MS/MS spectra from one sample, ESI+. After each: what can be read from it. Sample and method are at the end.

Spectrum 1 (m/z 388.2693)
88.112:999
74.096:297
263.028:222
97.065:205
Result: Composition C20H38NO6+; not identified further. RT 1773 s. Energy setting: 30.
Peak formulas, by exact mass: 97.065 C6H9O+; 88.112 C5H14N+; 74.096 C4H12N+

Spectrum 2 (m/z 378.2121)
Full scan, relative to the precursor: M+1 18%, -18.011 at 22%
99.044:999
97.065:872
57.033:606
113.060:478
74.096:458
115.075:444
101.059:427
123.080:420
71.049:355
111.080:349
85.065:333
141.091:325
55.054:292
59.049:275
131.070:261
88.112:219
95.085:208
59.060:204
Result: Composition C17H32NO8+; not identified further. RT 1774 s. Energy setting: 30.
Peak formulas, by exact mass: 141.091 C8H13O2+; 131.070 C6H11O3+; 123.080 C8H11O+; 115.075 C6H11O2+; 113.060 C6H9O2+; 111.080 C7H11O+; 101.059 C5H9O2+; 99.044 C5H7O2+; 97.065 C6H9O+; 95.085 C7H11+; 85.065 C5H9O+; 71.049 C4H7O+; 59.049 C3H7O+; 57.033 C3H5O+; 55.054 C4H7+

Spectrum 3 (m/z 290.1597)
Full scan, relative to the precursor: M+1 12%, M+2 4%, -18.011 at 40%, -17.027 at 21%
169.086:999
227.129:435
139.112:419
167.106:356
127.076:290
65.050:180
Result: Composition C13H24NO6+; not identified further. RT 1771 s. Energy setting: 30.
Peak formulas, by exact mass: 169.086 C9H13O3+ (C4H11NO3 lost); 167.106 C10H15O2+ (C3H9NO4 lost); 139.112 C9H15O+ (C4H9NO5 lost); 127.076 C7H11O2+ (C6H13NO4 lost)

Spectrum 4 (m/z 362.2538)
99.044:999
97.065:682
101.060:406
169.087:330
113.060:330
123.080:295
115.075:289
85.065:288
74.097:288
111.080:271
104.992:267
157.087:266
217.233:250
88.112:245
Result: Composition C18H36NO6+; not identified further. RT 1770 s. Energy setting: 30.
Peak formulas, by exact mass: 169.087 C9H13O3+ (C9H23NO3 lost); 157.087 C8H13O3+; 123.080 C8H11O+; 115.075 C6H11O2+; 113.060 C6H9O2+; 111.080 C7H11O+; 101.060 C5H9O2+; 99.044 C5H7O2+; 97.065 C6H9O+; 88.112 C5H14N+; 85.065 C5H9O+; 74.097 C4H12N+

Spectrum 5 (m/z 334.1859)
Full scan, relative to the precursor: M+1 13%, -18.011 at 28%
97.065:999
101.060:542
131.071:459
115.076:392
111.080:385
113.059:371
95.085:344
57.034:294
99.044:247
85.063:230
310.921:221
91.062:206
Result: Composition C15H28NO7+; not identified further. RT 1771 s. Energy setting: 30.
Peak formulas, by exact mass: 131.071 C6H11O3+; 115.076 C6H11O2+; 113.059 C6H9O2+; 111.080 C7H11O+; 101.060 C5H9O2+; 99.044 C5H7O2+; 97.065 C6H9O+; 95.085 C7H11+; 57.034 C3H5O+

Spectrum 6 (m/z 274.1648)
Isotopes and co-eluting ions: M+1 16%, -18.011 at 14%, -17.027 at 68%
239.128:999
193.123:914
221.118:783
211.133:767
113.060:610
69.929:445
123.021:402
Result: C13H24NO5+; most likely C13H20O5 as [M+NH4]+. No structure assigned. RT 1775 s. Energy setting: 30.
Peak formulas, by exact mass: 239.128 C13H19O4+ (H2O + NH3 lost); 211.133 C12H19O3+ (CH5NO2 lost); 193.123 C12H17O2+ (CH7NO3 lost); 113.060 C6H9O2+ (C7H15NO3 lost)

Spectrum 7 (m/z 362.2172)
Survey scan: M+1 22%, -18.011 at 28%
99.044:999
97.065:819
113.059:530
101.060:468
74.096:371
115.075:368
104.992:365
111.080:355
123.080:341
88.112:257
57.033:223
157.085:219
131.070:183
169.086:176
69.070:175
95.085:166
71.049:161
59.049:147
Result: Composition C17H32NO7+; not identified further. RT 1773 s. Energy setting: 30.
Peak formulas, by exact mass: 169.086 C9H13O3+ (C8H19NO4 lost); 157.085 C8H13O3+; 131.070 C6H11O3+; 123.080 C8H11O+; 115.075 C6H11O2+; 113.059 C6H9O2+; 111.080 C7H11O+; 101.060 C5H9O2+; 99.044 C5H7O2+; 97.065 C6H9O+; 95.085 C7H11+; 71.049 C4H7O+; 69.070 C5H9+; 59.049 C3H7O+; 57.033 C3H5O+

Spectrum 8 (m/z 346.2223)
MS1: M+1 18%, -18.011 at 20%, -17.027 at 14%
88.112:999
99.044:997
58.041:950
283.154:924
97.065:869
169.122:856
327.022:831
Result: Tentative composition C17H32NO6+. RT 1768 s. Energy setting: 30.
Peak formulas, by exact mass: 283.154 C15H23O5+ (C2H9NO lost); 169.122 C10H17O2+ (C7H15NO4 lost); 99.044 C5H7O2+; 97.065 C6H9O+; 88.112 C5H14N+

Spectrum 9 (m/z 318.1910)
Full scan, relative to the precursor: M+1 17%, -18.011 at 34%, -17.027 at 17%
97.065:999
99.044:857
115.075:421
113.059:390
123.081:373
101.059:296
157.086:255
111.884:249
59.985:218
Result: Tentative composition C15H28NO6+. RT 1773 s. Energy setting: 30.
Peak formulas, by exact mass: 157.086 C8H13O3+ (C7H15NO3 lost); 123.081 C8H11O+ (C7H17NO5 lost); 115.075 C6H11O2+; 113.059 C6H9O2+; 101.059 C5H9O2+; 99.044 C5H7O2+; 97.065 C6H9O+

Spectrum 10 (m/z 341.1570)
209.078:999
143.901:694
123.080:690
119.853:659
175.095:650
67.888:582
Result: Composition C15H26NaO7+; not identified further. Another ion of the same compound would help confirm this. RT 1771 s. Energy setting: 30.
Peak formulas, by exact mass: 209.078 C9H14NaO4+ (C6H12O3 lost); 175.095 C8H15O4+ (C7H11NaO3 lost); 123.080 C8H11O+

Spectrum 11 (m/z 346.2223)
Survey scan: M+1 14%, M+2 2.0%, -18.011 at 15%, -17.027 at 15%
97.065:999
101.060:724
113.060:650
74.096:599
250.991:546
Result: Composition C17H32NO6+; not identified further. RT 1774 s. Energy setting: 30.
Peak formulas, by exact mass: 113.060 C6H9O2+; 101.060 C5H9O2+; 97.065 C6H9O+; 74.096 C4H12N+

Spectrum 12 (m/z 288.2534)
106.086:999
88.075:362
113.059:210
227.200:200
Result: Lauryl diethanolamide, CCCCCCCCCCCC(=O)N(CCO)CCO or a close isomer (C16H33NO3, [M+H]+). Class: Fatty Acyls. RT 1771 s. Energy setting: 30.
Structure candidates for C16H33NO3 [M+H]+, most likely first: Lauryl diethanolamide, CCCCCCCCCCCC(=O)N(CCO)CCO 16%; something else 84%
Peak formulas, by exact mass: 227.200 C14H27O2+ (C2H7NO lost); 113.059 C6H9O2+ (C10H25NO lost); 106.086 C4H12NO2+ (C12H22O lost); 88.075 C4H10NO+

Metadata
Source: Caenorhabditis elegans
Instrument: Thermo Orbitrap ID-X Tribrid
Genotype: wild type
Material: whole worms (day 1 adults)
Method: positive mode lipidomics, C18
Medium: NGM plates with OP50, 51 mM NaCl
Time: day 1 adult
Run details: sample source: C.Elegans tissue
Title: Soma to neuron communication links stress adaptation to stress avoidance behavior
